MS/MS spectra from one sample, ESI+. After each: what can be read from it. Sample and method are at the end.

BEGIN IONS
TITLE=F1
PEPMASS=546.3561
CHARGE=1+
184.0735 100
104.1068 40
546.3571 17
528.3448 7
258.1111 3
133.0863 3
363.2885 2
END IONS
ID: lysophosphatidylcholine; LPC 20:3; C28H52NO7P; [M+H]+. Double-bond position and branching are not determined. Observed at 1119 s.
Assigned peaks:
  104.1068: C5H14NO+
  184.0735: C5H15NO4P+
  528.3448: C28H51NO6P+ (H2O lost)
  546.3571: C28H53NO7P+ precursor

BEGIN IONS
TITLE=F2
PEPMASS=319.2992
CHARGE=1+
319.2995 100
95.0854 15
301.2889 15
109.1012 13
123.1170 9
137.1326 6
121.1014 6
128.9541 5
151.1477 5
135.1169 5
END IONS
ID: The ion is C22H39O+. Estimated probability 1.00. Observed at 1234 s.
Assigned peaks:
  95.0854: C7H11+
  109.1012: C8H13+
  121.1014: C9H13+
  123.1170: C9H15+
  135.1169: C10H15+
  137.1326: C10H17+
  151.1477: C11H19+
  301.2889: C22H37+ (H2O lost)
  319.2995: C22H39O+ precursor

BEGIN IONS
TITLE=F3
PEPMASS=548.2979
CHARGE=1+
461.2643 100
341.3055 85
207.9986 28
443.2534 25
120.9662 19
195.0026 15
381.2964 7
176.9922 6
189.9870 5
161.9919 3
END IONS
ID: Lipid LPS 18:0 (C24H48NO9P, [M+Na]+); chains and positions are not fixed. Estimated probability 0.93. Observed at 1165 s.
Assigned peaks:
  176.9922: C3H7NaO5P+
  189.9870: C3H6NNaO5P+
  195.0026: C3H9NaO6P+
  207.9986: C3H8NNaO6P+
  341.3055: C21H41O3+
  381.2964: C21H42NaO4+

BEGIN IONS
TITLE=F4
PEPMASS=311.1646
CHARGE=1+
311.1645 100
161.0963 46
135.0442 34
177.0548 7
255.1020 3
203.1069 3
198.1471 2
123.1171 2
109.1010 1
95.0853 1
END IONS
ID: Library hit: Avobenzone; C20H22O3; [M+H]+; COc1ccc(C(=O)CC(=O)c2ccc(C(C)(C)C)cc2)cc1. Isomers are not excluded. Observed at 1223 s.
Assigned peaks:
  95.0853: C7H11+
  109.1010: C8H13+
  123.1171: C9H15+
  135.0442: C8H7O2+ methylenedioxybenzyl or methoxybenzoyl
  161.0963: C11H13O+ (piece *C(=O)c1ccc(C(C)(C)C)cc1)
  177.0548: C10H9O3+ (piece *C(=O)CC(=O)c1ccc(OC)cc1)
  203.1069: C13H15O2+ (piece *C(=O)CC(=O)c1ccc(C(C)(C)C)cc1)
  255.1020: C16H15O3+ (piece *c1ccc(C(=O)CC(=O)c2ccc(OC)cc2)cc1)
  311.1645: C20H23O3+ precursor

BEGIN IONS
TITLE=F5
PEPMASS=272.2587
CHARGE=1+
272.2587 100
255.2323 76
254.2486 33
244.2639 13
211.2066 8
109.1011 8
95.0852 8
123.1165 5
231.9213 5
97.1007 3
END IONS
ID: C16H34NO2+; most likely C16H33NO2 as [M+H]+. No structure assigned. Estimated probability 0.98. Observed at 1046 s.
Assigned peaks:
  95.0852: C7H11+
  97.1007: C7H13+
  109.1011: C8H13+
  123.1165: C9H15+
  211.2066: C14H27O+ (C2H7NO lost)
  244.2639: C15H34NO+ (CO lost)
  254.2486: C16H32NO+ (H2O lost)
  255.2323: C16H31O2+ (NH3 lost)
  272.2587: C16H34NO2+ precursor
Possible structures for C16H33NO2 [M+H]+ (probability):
  Myristoyl Ethanolamide, CCCCCCCCCCCCCC(=O)NCCO (0.17)
  something else (0.83)

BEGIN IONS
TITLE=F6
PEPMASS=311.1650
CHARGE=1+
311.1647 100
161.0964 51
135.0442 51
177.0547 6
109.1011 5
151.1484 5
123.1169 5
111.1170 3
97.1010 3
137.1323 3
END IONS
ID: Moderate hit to Avobenzone, COc1ccc(C(=O)CC(=O)c2ccc(C(C)(C)C)cc2)cc1; C20H22O3 as [M+H]+. The formula is firmer than the structure. Observed at 1163 s.
Assigned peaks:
  97.1010: C7H13+
  109.1011: C8H13+
  111.1170: C8H15+
  123.1169: C9H15+
  135.0442: C8H7O2+
  137.1323: C10H17+
  161.0964: C11H13O+
  177.0547: C10H9O3+
  311.1647: C20H23O3+ precursor

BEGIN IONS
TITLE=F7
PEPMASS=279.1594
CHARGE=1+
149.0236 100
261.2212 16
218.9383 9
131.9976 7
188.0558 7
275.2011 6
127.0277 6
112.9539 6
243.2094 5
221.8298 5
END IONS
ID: C16H23O4+; most likely C16H22O4 as [M+H]+. No structure assigned. Class: Benzene and substituted derivatives. Estimated probability 0.93. Observed at 1207 s.
Assigned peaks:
  149.0236: C8H5O3+
Possible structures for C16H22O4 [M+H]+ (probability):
  Diisobutyl phthalate, CC(C)COC(=O)c1ccccc1C(=O)OCC(C)C (0.21)
  Octyl hydrogen phthalate, CCCCCCCCOC(=O)c1ccccc1C(=O)O (0.06)
  Dibutyl phthalate, CCCCOC(=O)c1ccccc1C(=O)OCCCC (0.05)
  something else (0.68)

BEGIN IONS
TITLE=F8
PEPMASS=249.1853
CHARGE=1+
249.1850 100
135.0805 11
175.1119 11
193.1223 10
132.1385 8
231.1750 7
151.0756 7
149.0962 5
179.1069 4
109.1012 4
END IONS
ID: C16H25O2+; most likely C16H24O2 as [M+H]+. No structure assigned. Estimated probability 0.95. Observed at 1226 s.
Assigned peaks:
  109.1012: C8H13+
  135.0805: C9H11O+
  149.0962: C10H13O+
  151.0756: C9H11O2+ (C7H14 lost)
  175.1119: C12H15O+ (C4H10O lost)
  179.1069: C11H15O2+ (C5H10 lost)
  193.1223: C12H17O2+ (C4H8 lost)
  231.1750: C16H23O+ (H2O lost)
  249.1850: C16H25O2+ precursor

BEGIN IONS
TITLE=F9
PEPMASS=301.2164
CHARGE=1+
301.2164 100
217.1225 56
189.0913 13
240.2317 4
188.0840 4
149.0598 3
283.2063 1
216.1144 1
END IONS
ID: The ion is C20H29O2+. Estimated probability 1.00. Observed at 1140 s.
Assigned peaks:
  149.0598: C9H9O2+
  189.0913: C12H13O2+
  217.1225: C14H17O2+ (C6H12 lost)
  301.2164: C20H29O2+ precursor

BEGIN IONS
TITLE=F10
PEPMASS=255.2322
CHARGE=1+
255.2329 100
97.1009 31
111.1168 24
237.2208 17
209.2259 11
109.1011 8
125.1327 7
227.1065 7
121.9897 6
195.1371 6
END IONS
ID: The ion is C16H31O2+. Estimated probability 0.98. Observed at 1122 s.
Assigned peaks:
  97.1009: C7H13+
  109.1011: C8H13+
  111.1168: C8H15+
  125.1327: C9H17+
  209.2259: C15H29+ (CH2O2 lost)
  237.2208: C16H29O+ (H2O lost)
  255.2329: C16H31O2+ precursor
Possible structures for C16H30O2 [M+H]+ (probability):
  Vittatalactone, CC(C)CC(C)CC(C)CC(C)C1OC(=O)C1C (0.14)
  5,13-dimethyltetradec-4-enoic acid, CC(=CCCC(=O)O)CCCCCCCC(C)C (0.05)
  something else (0.81)

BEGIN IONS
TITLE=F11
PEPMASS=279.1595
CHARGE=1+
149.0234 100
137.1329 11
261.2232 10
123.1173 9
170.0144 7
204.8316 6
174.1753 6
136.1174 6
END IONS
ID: C16H23O4+; most likely C16H22O4 as [M+H]+. No structure assigned. Class: Benzene and substituted derivatives. Estimated probability 0.96. Observed at 1144 s.
Assigned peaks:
  123.1173: C9H15+
  137.1329: C10H17+
  149.0234: C8H5O3+
Possible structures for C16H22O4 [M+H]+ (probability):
  Dibutyl phthalate, CCCCOC(=O)c1ccccc1C(=O)OCCCC (0.30)
  Diisobutyl phthalate, CC(C)COC(=O)c1ccccc1C(=O)OCC(C)C (0.04)
  Octyl hydrogen phthalate, CCCCCCCCOC(=O)c1ccccc1C(=O)O (0.04)
  something else (0.62)

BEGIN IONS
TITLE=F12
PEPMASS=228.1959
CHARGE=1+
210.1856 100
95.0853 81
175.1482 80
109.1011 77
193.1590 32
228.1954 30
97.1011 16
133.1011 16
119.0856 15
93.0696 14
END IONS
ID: The ion is C13H26NO2+. Estimated probability 1.00. Observed at 1238 s.
Assigned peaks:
  93.0696: C7H9+
  95.0853: C7H11+
  97.1011: C7H13+
  109.1011: C8H13+
  119.0856: C9H11+
  133.1011: C10H13+ (C3H13NO2 lost)
  175.1482: C13H19+ (2 H2O + NH3 lost)
  193.1590: C13H21O+ (H2O + NH3 lost)
  210.1856: C13H24NO+ (H2O lost)
  228.1954: C13H26NO2+ precursor

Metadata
Organism: Homo sapiens
Instrument: LTQ Orbitrap Velos
Sample metadata: material: primary lung fibroblasts; treatment: mock infection (no virus); method: lipidomics LC-MS/MS, positive mode, HSS T3, LTQ Orbitrap Velos; time: 0 h
Title: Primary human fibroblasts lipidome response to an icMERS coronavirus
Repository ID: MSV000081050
